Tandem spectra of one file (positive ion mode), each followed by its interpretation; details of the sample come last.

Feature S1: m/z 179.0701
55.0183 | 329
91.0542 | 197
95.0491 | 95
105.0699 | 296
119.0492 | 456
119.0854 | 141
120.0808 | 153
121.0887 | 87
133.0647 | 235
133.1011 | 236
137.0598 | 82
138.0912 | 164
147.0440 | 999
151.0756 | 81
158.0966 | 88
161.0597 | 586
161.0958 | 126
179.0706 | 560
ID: C10H10O3, [M+H]+: Coniferyl aldehyde or an isomer (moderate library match). COc1cc(C=CC=O)ccc1O. Elutes at 3.2 min.
Peak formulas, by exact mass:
- 55.0183 = C3H3O+
- 91.0542 = C7H7+ (loss of C3H4O3)
- 95.0491 = C6H7O+ (loss of C4H4O2)
- 105.0699 = C8H9+ (loss of C2H2O3)
- 119.0492 = C8H7O+ (loss of C2H4O2)
- 133.0647 = C9H9O+ (loss of CH2O2)
- 137.0598 = C8H9O2+ (loss of C2H2O)
- 147.0440 = C9H7O2+ (loss of CH4O)
- 151.0756 = C9H11O2+ (loss of CO)
- 161.0597 = C10H9O2+ (loss of H2O)
- 179.0706 = C10H11O3+ precursor

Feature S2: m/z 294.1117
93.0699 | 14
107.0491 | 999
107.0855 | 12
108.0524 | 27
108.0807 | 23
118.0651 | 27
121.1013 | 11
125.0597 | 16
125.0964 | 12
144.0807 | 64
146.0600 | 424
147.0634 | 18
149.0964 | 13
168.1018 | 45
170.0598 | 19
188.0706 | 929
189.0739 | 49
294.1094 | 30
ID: Best ion formula, uncertain: C18H16NO3+. Elutes at 3.2 min.
Peak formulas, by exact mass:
- 107.0491 = C7H7O+
- 144.0807 = C10H10N+
- 146.0600 = C9H8NO+
- 188.0706 = C11H10NO2+
- 294.1094 = C18H16NO3+ precursor

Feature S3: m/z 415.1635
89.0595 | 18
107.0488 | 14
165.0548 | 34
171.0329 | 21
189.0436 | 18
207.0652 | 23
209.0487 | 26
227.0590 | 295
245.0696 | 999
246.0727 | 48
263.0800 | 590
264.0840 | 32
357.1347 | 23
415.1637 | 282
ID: No confident match or formula. Elutes at 3.3 min.

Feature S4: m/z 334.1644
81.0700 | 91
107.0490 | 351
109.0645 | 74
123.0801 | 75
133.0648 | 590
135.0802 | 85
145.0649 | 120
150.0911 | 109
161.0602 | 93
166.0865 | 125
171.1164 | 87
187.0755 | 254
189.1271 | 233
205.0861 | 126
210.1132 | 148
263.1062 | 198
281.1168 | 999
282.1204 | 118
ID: C18H24NO5+; most likely C18H20O5 as [M+NH4]+. No structure assigned. Elutes at 3.3 min.
Peak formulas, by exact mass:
- 81.0700 = C6H9+
- 107.0490 = C7H7O+
- 109.0645 = C7H9O+
- 123.0801 = C8H11O+
- 133.0648 = C9H9O+
- 135.0802 = C9H11O+
- 145.0649 = C10H9O+
- 150.0911 = C9H12NO+
- 161.0602 = C10H9O2+
- 166.0865 = C9H12NO2+
- 171.1164 = C13H15+
- 187.0755 = C12H11O2+
- 189.1271 = C13H17O+
- 205.0861 = C12H13O3+
- 210.1132 = C11H16NO3+
- 263.1062 = C18H15O2+ (loss of H9NO3)
- 281.1168 = C18H17O3+ (loss of 2 H2O + NH3)

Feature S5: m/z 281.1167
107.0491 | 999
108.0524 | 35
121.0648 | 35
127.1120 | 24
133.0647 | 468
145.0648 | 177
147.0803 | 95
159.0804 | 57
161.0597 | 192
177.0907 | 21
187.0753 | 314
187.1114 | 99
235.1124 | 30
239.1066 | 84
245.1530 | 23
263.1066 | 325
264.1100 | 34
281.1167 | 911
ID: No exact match. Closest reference: Enterodiol, OCC(Cc1cccc(O)c1)C(CO)Cc1cccc(O)c1 ([M+H-H2O]+ 285.1485), shifted by -4.0313 (-H4). 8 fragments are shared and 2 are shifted. Ion formula C18H17O3+. The formula is firmer than the structure. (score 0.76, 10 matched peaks) Possibly an in-source product of S4. Elutes at 3.3 min.
Peak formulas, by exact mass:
- 107.0491 = C7H7O+
- 121.0648 = C8H9O+
- 133.0647 = C9H9O+
- 145.0648 = C10H9O+
- 147.0803 = C10H11O+
- 159.0804 = C11H11O+
- 263.1066 = C18H15O2+ (loss of H2O)
- 281.1167 = C18H17O3+ precursor

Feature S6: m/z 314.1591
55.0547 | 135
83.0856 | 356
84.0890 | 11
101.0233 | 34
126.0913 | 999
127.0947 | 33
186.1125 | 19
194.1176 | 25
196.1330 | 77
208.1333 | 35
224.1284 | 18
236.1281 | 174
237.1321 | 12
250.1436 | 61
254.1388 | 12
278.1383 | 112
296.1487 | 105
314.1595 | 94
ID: Ion formula C15H24NO6+; adduct and structure open. Elutes at 3.3 min.
Peak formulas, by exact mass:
- 55.0547 = C4H7+
- 83.0856 = C6H11+
- 126.0913 = C7H12NO+
- 196.1330 = C11H18NO2+
- 236.1281 = C13H18NO3+ (loss of C2H6O3)
- 250.1436 = C14H20NO3+ (loss of CH2O2 + H2O)
- 278.1383 = C15H20NO4+ (loss of 2 H2O)
- 296.1487 = C15H22NO5+ (loss of H2O)
- 314.1595 = C15H24NO6+ precursor

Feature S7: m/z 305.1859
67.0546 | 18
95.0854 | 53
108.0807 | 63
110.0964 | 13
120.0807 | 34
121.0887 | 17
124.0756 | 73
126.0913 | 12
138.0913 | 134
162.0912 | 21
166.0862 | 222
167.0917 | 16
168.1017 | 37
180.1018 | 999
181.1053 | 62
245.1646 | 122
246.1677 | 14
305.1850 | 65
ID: Ion formula C17H25N2O3+; adduct and structure open. Elutes at 3.3 min.
Peak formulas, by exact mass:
- 95.0854 = C7H11+
- 108.0807 = C7H10N+
- 124.0756 = C7H10NO+
- 138.0913 = C8H12NO+
- 166.0862 = C9H12NO2+
- 180.1018 = C10H14NO2+
- 245.1646 = C15H21N2O+ (loss of C2H4O2)
- 305.1850 = C17H25N2O3+ precursor

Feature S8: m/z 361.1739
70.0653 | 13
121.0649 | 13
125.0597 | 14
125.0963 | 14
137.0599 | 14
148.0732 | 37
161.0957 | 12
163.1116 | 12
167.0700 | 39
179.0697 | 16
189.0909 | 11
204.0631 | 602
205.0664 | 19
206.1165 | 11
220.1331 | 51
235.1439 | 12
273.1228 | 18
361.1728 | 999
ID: No annotation. Elutes at 3.3 min.

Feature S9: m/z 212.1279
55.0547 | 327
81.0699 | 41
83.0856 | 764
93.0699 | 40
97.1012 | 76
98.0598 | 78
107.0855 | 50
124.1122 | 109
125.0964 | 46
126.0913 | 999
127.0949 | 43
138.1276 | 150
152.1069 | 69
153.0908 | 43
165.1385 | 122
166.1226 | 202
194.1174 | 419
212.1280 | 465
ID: Ion formula C11H18NO3+; adduct and structure open. Elutes at 3.4 min.
Peak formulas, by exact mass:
- 55.0547 = C4H7+
- 81.0699 = C6H9+
- 83.0856 = C6H11+
- 93.0699 = C7H9+
- 97.1012 = C7H13+
- 98.0598 = C5H8NO+
- 107.0855 = C8H11+
- 124.1122 = C8H14N+ (loss of C3H4O3)
- 125.0964 = C8H13O+ (loss of C3H5NO2)
- 126.0913 = C7H12NO+ (loss of C4H6O2)
- 138.1276 = C9H16N+ (loss of C2H2O3)
- 152.1069 = C9H14NO+ (loss of C2H4O2)
- 153.0908 = C9H13O2+ (loss of C2H5NO)
- 166.1226 = C10H16NO+ (loss of CH2O2)
- 194.1174 = C11H16NO2+ (loss of H2O)
- 212.1280 = C11H18NO3+ precursor

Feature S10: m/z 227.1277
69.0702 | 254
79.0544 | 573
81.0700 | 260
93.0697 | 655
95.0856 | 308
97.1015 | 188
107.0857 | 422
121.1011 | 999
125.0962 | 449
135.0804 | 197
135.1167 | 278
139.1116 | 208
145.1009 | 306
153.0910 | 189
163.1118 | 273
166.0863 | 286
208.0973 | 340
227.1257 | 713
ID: No confident match or formula. Elutes at 3.4 min.

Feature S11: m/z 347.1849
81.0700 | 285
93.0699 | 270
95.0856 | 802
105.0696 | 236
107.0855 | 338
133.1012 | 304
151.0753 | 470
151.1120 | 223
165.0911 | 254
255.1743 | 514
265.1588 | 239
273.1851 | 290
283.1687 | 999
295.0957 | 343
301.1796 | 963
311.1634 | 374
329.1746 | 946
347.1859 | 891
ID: Ion formula C20H27O5+; adduct and structure open. Elutes at 3.4 min.
Peak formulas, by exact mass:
- 81.0700 = C6H9+
- 93.0699 = C7H9+
- 95.0856 = C7H11+
- 105.0696 = C8H9+
- 107.0855 = C8H11+
- 133.1012 = C10H13+
- 151.0753 = C9H11O2+
- 151.1120 = C10H15O+
- 165.0911 = C10H13O2+
- 255.1743 = C18H23O+ (loss of C2H4O4)
- 265.1588 = C19H21O+ (loss of CH6O4)
- 273.1851 = C18H25O2+ (loss of C2H2O3)
- 283.1687 = C19H23O2+ (loss of CH2O2 + H2O)
- 301.1796 = C19H25O3+ (loss of CH2O2)
- 311.1634 = C20H23O3+ (loss of 2 H2O)
- 329.1746 = C20H25O4+ (loss of H2O)
- 347.1859 = C20H27O5+ precursor

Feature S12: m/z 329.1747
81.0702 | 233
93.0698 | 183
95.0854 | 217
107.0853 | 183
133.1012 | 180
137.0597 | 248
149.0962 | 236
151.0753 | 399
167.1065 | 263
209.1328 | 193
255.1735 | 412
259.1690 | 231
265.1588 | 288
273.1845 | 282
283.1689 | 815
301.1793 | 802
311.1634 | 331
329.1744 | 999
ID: Ion formula C20H25O4+; adduct and structure open. Co-elutes with S11, which gives this ion as a fragment: possibly formed in the source. Elutes at 3.4 min.
Peak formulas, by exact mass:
- 81.0702 = C6H9+
- 93.0698 = C7H9+
- 95.0854 = C7H11+
- 107.0853 = C8H11+
- 133.1012 = C10H13+
- 137.0597 = C8H9O2+
- 149.0962 = C10H13O+
- 151.0753 = C9H11O2+
- 167.1065 = C10H15O2+
- 209.1328 = C16H17+
- 255.1735 = C18H23O+ (loss of C2H2O3)
- 259.1690 = C17H23O2+ (loss of C3H2O2)
- 265.1588 = C19H21O+ (loss of CH2O2 + H2O)
- 273.1845 = C18H25O2+ (loss of C2O2)
- 283.1689 = C19H23O2+ (loss of CH2O2)
- 301.1793 = C19H25O3+ (loss of CO)
- 311.1634 = C20H23O3+ (loss of H2O)
- 329.1744 = C20H25O4+ precursor

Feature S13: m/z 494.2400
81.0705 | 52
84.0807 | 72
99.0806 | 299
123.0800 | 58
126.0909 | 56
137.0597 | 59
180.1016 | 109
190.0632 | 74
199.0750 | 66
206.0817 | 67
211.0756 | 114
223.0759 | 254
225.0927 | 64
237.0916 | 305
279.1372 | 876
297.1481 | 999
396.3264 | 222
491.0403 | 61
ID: C25H36NO9+; most likely C25H32O9 as [M+NH4]+. No structure assigned. Elutes at 3.5 min.
Peak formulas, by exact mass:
- 81.0705 = C6H9+
- 99.0806 = C6H11O+
- 123.0800 = C8H11O+
- 137.0597 = C8H9O2+
- 180.1016 = C10H14NO2+
- 199.0750 = C13H11O2+
- 206.0817 = C11H12NO3+
- 211.0756 = C14H11O2+
- 223.0759 = C15H11O2+
- 237.0916 = C16H13O2+
- 297.1481 = C19H21O3+

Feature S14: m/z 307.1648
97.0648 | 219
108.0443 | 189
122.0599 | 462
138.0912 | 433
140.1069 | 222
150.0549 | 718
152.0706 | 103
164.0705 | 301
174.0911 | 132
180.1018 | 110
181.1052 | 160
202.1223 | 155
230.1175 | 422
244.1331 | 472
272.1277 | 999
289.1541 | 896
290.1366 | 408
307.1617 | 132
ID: Ion formula C16H23N2O4+; adduct and structure open. Elutes at 3.5 min.
Peak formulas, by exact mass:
- 97.0648 = C6H9O+
- 108.0443 = C6H6NO+
- 122.0599 = C7H8NO+
- 138.0912 = C8H12NO+
- 140.1069 = C8H14NO+
- 150.0549 = C8H8NO2+
- 152.0706 = C8H10NO2+
- 164.0705 = C9H10NO2+
- 174.0911 = C11H12NO+
- 180.1018 = C10H14NO2+
- 202.1223 = C13H16NO+
- 230.1175 = C14H16NO2+ (loss of C2H7NO2)
- 244.1331 = C15H18NO2+ (loss of CH5NO2)
- 272.1277 = C16H18NO3+ (loss of H2O + NH3)
- 289.1541 = C16H21N2O3+ (loss of H2O)
- 307.1617 = C16H23N2O4+ precursor

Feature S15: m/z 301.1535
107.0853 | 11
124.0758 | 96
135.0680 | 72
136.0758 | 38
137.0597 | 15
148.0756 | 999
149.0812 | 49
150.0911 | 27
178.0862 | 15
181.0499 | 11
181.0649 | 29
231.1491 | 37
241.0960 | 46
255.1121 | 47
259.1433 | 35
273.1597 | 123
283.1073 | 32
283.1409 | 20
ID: Ion formula C17H21N2O3+; adduct and structure open. Elutes at 3.5 min.
Peak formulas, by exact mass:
- 124.0758 = C7H10NO+
- 148.0756 = C9H10NO+
- 255.1121 = C15H15N2O2+ (loss of C2H6O)
- 273.1597 = C16H21N2O2+ (loss of CO)

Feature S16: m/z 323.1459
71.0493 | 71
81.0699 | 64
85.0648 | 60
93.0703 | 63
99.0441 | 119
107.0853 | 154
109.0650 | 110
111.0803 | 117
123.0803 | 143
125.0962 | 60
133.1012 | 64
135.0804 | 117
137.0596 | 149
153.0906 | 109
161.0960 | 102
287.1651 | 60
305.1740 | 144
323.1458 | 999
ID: Ion formula C15H24NaO6+; adduct and structure open. This ion alone may not settle the call. Elutes at 3.6 min.
Peak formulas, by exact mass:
- 71.0493 = C4H7O+
- 81.0699 = C6H9+
- 85.0648 = C5H9O+
- 93.0703 = C7H9+
- 99.0441 = C5H7O2+
- 107.0853 = C8H11+
- 109.0650 = C7H9O+
- 111.0803 = C7H11O+
- 123.0803 = C8H11O+
- 125.0962 = C8H13O+
- 133.1012 = C10H13+
- 135.0804 = C9H11O+
- 137.0596 = C8H9O2+
- 153.0906 = C9H13O2+
- 161.0960 = C11H13O+
- 323.1458 = C15H24NaO6+ precursor

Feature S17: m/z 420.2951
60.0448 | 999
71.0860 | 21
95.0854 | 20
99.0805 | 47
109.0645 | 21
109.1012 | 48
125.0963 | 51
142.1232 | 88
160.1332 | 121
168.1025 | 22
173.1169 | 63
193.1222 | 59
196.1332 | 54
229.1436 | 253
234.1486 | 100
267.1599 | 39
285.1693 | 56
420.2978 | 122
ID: Ion C21H42NO7+; neutral C21H41NO7, RDBE 2; structure open. Elutes at 3.6 min.
Peak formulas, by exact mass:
- 60.0448 = C2H6NO+
- 99.0805 = C6H11O+
- 109.1012 = C8H13+
- 125.0963 = C8H13O+
- 142.1232 = C8H16NO+
- 160.1332 = C8H18NO2+
- 173.1169 = C9H17O3+
- 193.1222 = C12H17O2+
- 196.1332 = C11H18NO2+
- 229.1436 = C12H21O4+
- 420.2978 = C21H42NO7+ precursor

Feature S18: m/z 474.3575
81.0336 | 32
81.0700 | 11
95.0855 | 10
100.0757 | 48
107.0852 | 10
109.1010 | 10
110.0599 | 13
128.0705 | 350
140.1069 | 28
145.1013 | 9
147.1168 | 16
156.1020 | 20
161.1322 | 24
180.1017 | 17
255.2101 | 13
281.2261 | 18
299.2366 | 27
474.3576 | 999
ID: Ion formula C29H48NO4+; adduct and structure open. Elutes at 3.6 min.
Peak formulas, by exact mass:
- 81.0336 = C5H5O+
- 100.0757 = C5H10NO+
- 128.0705 = C6H10NO2+
- 140.1069 = C8H14NO+
- 147.1168 = C11H15+
- 156.1020 = C8H14NO2+
- 161.1322 = C12H17+
- 180.1017 = C10H14NO2+
- 281.2261 = C21H29+
- 299.2366 = C21H31O+
- 474.3576 = C29H48NO4+ precursor

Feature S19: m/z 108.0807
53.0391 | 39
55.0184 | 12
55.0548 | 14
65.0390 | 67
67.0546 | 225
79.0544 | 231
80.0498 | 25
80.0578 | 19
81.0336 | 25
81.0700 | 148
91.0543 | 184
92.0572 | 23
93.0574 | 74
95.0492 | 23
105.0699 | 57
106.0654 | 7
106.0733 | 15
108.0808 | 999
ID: Ion formula C7H10N+; adduct and structure open. Elutes at 3.7 min.
Peak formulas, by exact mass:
- 53.0391 = C4H5+ (loss of C3H5N)
- 55.0548 = C4H7+ (loss of C3H3N)
- 65.0390 = C5H5+ (loss of C2H5N)
- 67.0546 = C5H7+ (loss of C2H3N)
- 79.0544 = C6H7+ (loss of CH3N)
- 80.0498 = C5H6N+ (loss of C2H4)
- 81.0700 = C6H9+ (loss of HCN)
- 91.0543 = C7H7+ (loss of NH3)
- 93.0574 = C6H7N+•
- 108.0808 = C7H10N+ precursor

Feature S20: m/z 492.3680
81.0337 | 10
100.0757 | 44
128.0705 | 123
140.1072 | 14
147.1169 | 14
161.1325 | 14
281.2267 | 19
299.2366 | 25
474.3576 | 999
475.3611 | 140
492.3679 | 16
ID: C29H50NO5+; most likely C29H49NO5 as [M+H]+. No structure assigned. Elutes at 3.7 min.
Peak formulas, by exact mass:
- 100.0757 = C5H10NO+
- 128.0705 = C6H10NO2+
- 474.3576 = C29H48NO4+ (loss of H2O)
- 492.3679 = C29H50NO5+ precursor

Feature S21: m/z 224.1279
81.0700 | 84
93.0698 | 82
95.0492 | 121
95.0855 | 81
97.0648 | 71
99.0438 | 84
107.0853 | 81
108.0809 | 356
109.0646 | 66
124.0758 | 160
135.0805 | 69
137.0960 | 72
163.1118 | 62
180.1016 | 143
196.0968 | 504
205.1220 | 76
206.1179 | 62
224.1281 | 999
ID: Ion formula C12H18NO3+; adduct and structure open. Elutes at 3.7 min.
Peak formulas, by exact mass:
- 81.0700 = C6H9+
- 93.0698 = C7H9+
- 95.0492 = C6H7O+
- 95.0855 = C7H11+
- 97.0648 = C6H9O+
- 99.0438 = C5H7O2+
- 107.0853 = C8H11+
- 108.0809 = C7H10N+
- 109.0646 = C7H9O+
- 124.0758 = C7H10NO+
- 135.0805 = C9H11O+ (loss of C3H7NO2)
- 137.0960 = C9H13O+ (loss of C3H5NO2)
- 163.1118 = C11H15O+ (loss of CH3NO2)
- 180.1016 = C10H14NO2+ (loss of C2H4O)
- 196.0968 = C10H14NO3+ (loss of C2H4)
- 206.1179 = C12H16NO2+ (loss of H2O)
- 224.1281 = C12H18NO3+ precursor

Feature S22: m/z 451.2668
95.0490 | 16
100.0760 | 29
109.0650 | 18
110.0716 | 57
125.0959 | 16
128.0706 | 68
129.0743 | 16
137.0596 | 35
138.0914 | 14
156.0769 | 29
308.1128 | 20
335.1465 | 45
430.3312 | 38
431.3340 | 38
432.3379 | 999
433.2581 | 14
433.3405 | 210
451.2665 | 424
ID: Unassigned. Elutes at 3.7 min.

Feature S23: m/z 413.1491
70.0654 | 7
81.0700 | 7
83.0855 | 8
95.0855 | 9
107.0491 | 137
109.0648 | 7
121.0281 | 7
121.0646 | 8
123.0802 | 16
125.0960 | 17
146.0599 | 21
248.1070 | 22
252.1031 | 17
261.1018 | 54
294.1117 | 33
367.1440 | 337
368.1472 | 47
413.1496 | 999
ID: C25H21N2O4+; most likely C25H20N2O4 as [M+H]+. No structure assigned. Elutes at 3.8 min.
Peak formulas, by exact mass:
- 107.0491 = C7H7O+
- 123.0802 = C8H11O+
- 146.0599 = C9H8NO+
- 248.1070 = C17H14NO+
- 261.1018 = C17H13N2O+
- 294.1117 = C18H16NO3+
- 367.1440 = C24H19N2O2+ (loss of CH2O2)
- 413.1496 = C25H21N2O4+ precursor

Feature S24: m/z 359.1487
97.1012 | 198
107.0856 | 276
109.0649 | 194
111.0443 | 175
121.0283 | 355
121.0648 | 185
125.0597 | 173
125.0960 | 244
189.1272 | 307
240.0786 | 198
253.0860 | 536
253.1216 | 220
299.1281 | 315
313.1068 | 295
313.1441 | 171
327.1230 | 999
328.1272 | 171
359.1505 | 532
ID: Ion formula C20H23O6+; adduct and structure open. Elutes at 3.8 min.
Peak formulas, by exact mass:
- 97.1012 = C7H13+
- 107.0856 = C8H11+
- 109.0649 = C7H9O+
- 111.0443 = C6H7O2+
- 121.0283 = C7H5O2+
- 121.0648 = C8H9O+
- 125.0597 = C7H9O2+
- 125.0960 = C8H13O+
- 189.1272 = C13H17O+
- 240.0786 = C15H12O3+•
- 253.0860 = C16H13O3+
- 253.1216 = C17H17O2+
- 299.1281 = C18H19O4+ (loss of C2H4O2)
- 313.1068 = C18H17O5+ (loss of C2H6O)
- 313.1441 = C19H21O4+ (loss of CH2O2)
- 327.1230 = C19H19O5+ (loss of CH4O)
- 359.1505 = C20H23O6+ precursor

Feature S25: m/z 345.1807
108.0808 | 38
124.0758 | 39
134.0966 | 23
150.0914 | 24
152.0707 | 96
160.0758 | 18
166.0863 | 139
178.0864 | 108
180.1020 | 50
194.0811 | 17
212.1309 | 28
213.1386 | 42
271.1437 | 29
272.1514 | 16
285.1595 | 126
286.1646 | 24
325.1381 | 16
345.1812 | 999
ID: Best ion formula, uncertain: C19H25N2O4+. Elutes at 3.8 min.
Peak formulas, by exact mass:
- 108.0808 = C7H10N+
- 124.0758 = C7H10NO+
- 134.0966 = C9H12N+
- 150.0914 = C9H12NO+
- 152.0707 = C8H10NO2+
- 160.0758 = C10H10NO+
- 166.0863 = C9H12NO2+
- 178.0864 = C10H12NO2+
- 180.1020 = C10H14NO2+
- 194.0811 = C10H12NO3+
- 212.1309 = C14H16N2+•
- 213.1386 = C14H17N2+
- 271.1437 = C16H19N2O2+ (loss of C3H6O2)
- 272.1514 = C16H20N2O2+•
- 285.1595 = C17H21N2O2+ (loss of C2H4O2)
- 345.1812 = C19H25N2O4+ precursor

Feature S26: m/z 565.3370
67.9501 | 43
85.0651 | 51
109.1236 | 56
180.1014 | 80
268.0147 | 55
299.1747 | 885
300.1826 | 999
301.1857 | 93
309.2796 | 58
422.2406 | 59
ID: No confident match or formula. Elutes at 3.8 min.

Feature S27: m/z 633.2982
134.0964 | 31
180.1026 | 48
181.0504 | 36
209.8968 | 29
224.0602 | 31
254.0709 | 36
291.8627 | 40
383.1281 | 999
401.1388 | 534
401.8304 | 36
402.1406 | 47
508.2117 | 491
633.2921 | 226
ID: No annotation. Elutes at 3.8 min.

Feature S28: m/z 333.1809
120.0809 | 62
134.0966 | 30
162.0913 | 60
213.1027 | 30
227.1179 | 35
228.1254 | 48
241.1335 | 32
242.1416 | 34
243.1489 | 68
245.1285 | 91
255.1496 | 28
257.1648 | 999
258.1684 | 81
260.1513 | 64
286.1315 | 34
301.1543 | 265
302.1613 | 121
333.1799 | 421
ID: C18H25N2O4+; most likely C18H24N2O4 as [M+H]+. No structure assigned. Elutes at 3.9 min.
Peak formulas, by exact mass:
- 120.0809 = C8H10N+
- 162.0913 = C10H12NO+
- 243.1489 = C15H19N2O+ (loss of C3H6O3)
- 245.1285 = C14H17N2O2+ (loss of C4H8O2)
- 257.1648 = C16H21N2O+ (loss of C2H4O3)
- 301.1543 = C17H21N2O3+ (loss of CH4O)
- 302.1613 = C17H22N2O3+•
- 333.1799 = C18H25N2O4+ precursor

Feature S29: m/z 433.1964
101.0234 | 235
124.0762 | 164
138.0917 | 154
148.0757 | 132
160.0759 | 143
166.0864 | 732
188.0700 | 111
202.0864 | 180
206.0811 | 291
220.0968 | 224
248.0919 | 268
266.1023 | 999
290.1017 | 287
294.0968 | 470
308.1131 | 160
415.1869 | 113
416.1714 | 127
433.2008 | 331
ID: Ion formula C22H29N2O7+; adduct and structure open. Elutes at 3.9 min.
Peak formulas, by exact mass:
- 101.0234 = C4H5O3+
- 124.0762 = C7H10NO+
- 138.0917 = C8H12NO+
- 148.0757 = C9H10NO+
- 160.0759 = C10H10NO+
- 166.0864 = C9H12NO2+
- 188.0700 = C11H10NO2+
- 202.0864 = C12H12NO2+
- 206.0811 = C11H12NO3+
- 220.0968 = C12H14NO3+
- 248.0919 = C13H14NO4+
- 266.1023 = C13H16NO5+
- 290.1017 = C15H16NO5+
- 294.0968 = C14H16NO6+
- 308.1131 = C15H18NO6+
- 415.1869 = C22H27N2O6+ (loss of H2O)
- 416.1714 = C22H26NO7+ (loss of NH3)
- 433.2008 = C22H29N2O7+ precursor

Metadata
Source: Homo sapiens
Mass spectrometer: Q Exactive
Preparation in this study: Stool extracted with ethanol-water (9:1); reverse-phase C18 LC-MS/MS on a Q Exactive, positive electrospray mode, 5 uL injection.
This injection: time: visit 1; method: C18 reverse phase, positive mode, Q Exactive; extract: ethanol-water (9:1); material: stool; treatment: sleep restriction/sleep loss
Title: ONR Primary - Stool
